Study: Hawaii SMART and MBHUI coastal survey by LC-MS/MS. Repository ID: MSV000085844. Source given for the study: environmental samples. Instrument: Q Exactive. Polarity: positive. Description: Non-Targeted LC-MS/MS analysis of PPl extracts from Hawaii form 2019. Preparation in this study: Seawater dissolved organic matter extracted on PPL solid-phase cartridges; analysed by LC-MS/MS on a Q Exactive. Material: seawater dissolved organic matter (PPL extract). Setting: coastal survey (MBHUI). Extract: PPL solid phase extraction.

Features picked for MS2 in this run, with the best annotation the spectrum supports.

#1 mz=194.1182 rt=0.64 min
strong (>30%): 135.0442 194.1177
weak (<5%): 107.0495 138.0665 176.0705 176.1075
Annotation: Composition C11H16NO2+; not identified further. (p = 1.00).
Peaks: 107.0495 = C7H7O+ (loss of C4H9NO) | 135.0442 = C8H7O2+ (loss of C3H9N) | 176.1075 = C11H14NO+ (loss of H2O) | 194.1177 = C11H16NO2+ precursor

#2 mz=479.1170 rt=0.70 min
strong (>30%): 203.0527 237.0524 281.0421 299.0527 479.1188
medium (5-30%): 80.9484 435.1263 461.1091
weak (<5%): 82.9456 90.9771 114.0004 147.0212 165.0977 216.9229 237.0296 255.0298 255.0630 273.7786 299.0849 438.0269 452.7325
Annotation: Ion C20H24NaO12+, likely [M+Na]+ of C20H24O12; structure open. Class: Prenol lipids. (p = 0.93).
Peaks: 203.0527 = C6H12NaO6+ | 237.0524 = C13H10NaO3+ | 255.0630 = C13H12NaO4+ | 281.0421 = C14H10NaO5+ | 299.0527 = C14H12NaO6+ | 435.1263 = C19H24NaO10+ (loss of CO2) | 479.1188 = C20H24NaO12+ precursor
Ranked candidates for C20H24O12 [M+Na]+: 15-Demethylplumieride, CC(O)C1=CC2(C=CC3C(C(=O)O)=COC(OC4OC(CO)C(O)C(O)C4O)C32)OC1=O, p=0.62 | none of these, p=0.38

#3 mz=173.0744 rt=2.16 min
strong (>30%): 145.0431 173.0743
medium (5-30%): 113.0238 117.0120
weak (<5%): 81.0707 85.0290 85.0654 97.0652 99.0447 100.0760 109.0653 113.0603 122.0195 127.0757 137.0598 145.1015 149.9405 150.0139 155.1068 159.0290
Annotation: Ion C7H13N2OS+, likely [M+H]+ of C7H12N2OS; structure open. (p = 0.91).
Peaks: 85.0654 = C5H9O+ (loss of C2H4N2S) | 117.0120 = C3H5N2OS+ (loss of C4H8) | 145.0431 = C5H9N2OS+ (loss of C2H4) | 173.0743 = C7H13N2OS+ precursor

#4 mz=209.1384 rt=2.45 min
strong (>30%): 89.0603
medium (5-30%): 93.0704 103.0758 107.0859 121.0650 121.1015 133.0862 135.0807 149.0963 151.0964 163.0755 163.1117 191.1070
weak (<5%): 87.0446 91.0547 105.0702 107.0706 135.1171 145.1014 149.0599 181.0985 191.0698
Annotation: Ion C9H21O5+, likely [M+H]+ of C9H20O5; structure open. Class: Organooxygen compounds. (p = 0.97).
Peaks: 87.0446 = C4H7O2+ | 89.0603 = C4H9O2+ | 91.0547 = C7H7+ | 93.0704 = C7H9+ | 103.0758 = C5H11O2+ | 107.0706 = C4H11O3+ | 107.0859 = C8H11+ | 121.0650 = C8H9O+ (loss of CH12O4) | 133.0862 = C6H13O3+ (loss of C3H8O2) | 151.0964 = C6H15O4+ (loss of C3H6O)

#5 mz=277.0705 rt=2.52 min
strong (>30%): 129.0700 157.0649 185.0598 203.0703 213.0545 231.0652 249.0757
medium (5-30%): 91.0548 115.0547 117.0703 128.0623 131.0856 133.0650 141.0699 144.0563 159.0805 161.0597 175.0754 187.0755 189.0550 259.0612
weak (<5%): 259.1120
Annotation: Composition C14H13O6+; not identified further. (p = 1.00).
Peaks: 91.0548 = C7H7+ | 115.0547 = C9H7+ | 117.0703 = C9H9+ | 128.0623 = C10H8+• | 129.0700 = C10H9+ | 131.0856 = C10H11+ | 133.0650 = C9H9O+ | 141.0699 = C11H9+ | 157.0649 = C11H9O+ | 159.0805 = C11H11O+ | 161.0597 = C10H9O2+ | 175.0754 = C11H11O2+ | 185.0598 = C12H9O2+ (loss of C2H4O4) | 187.0755 = C12H11O2+ (loss of C2H2O4) | 189.0550 = C11H9O3+ (loss of C3H4O3) | 203.0703 = C12H11O3+ (loss of C2H2O3) | 213.0545 = C13H9O3+ (loss of CH2O2 + H2O) | 231.0652 = C13H11O4+ (loss of CH2O2) | 249.0757 = C13H13O5+ (loss of CO) | 259.0612 = C14H11O5+ (loss of H2O)
